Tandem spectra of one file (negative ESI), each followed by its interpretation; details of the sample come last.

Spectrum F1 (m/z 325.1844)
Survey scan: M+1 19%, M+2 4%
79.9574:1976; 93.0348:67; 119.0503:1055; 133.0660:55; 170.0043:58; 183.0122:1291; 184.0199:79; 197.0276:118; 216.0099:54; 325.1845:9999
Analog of C11-LAS (CCCCCCC(CCCC)c1ccc(S(=O)(=O)O)cc1); mass difference +14.0157, +CH2. (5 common, 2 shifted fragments) So [M-H]- of C18H30O3S. Reads as one more CH2 (methylated form or homolog). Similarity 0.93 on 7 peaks. RT = 0.6 min CE 77.

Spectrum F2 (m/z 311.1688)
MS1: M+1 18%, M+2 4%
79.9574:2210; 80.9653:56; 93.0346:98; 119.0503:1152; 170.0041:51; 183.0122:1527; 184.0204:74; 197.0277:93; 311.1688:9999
Composition C17H27O3S-; not identified further. RT = 0.6 min CE 77.

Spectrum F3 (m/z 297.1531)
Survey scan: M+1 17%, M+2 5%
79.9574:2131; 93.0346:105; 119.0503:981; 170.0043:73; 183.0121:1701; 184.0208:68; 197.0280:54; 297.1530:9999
Composition C16H25O3S-; not identified further. RT = 0.6 min CE 77.

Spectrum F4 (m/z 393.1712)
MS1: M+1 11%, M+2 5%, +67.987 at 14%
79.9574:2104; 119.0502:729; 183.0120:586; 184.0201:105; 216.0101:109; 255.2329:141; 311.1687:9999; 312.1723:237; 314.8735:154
Ion C19H30NaO5S-, likely [M-H+HCOONa]- of C18H30O3S; structure open. Another ion of the same compound would help confirm this. RT = 0.6 min CE 77.

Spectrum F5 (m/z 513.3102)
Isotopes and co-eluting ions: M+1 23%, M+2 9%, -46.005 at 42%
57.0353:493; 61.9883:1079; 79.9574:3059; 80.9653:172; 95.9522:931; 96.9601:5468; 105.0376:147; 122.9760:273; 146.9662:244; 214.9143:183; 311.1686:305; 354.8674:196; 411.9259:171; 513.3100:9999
Composition C24H49O9S-; not identified further. Likely class: Organic sulfuric acids and derivatives. RT = 0.6 min CE 77.

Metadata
Organism: Mus musculus
Instrument: Thermo orbitrap exploris 240
Preparation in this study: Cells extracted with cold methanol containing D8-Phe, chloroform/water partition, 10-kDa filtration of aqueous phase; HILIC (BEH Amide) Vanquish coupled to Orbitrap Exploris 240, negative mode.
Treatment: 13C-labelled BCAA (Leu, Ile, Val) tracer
Material: differentiated brown adipocytes
Genotype: MBC knockout
Time: 2 h
This injection: Cell
Data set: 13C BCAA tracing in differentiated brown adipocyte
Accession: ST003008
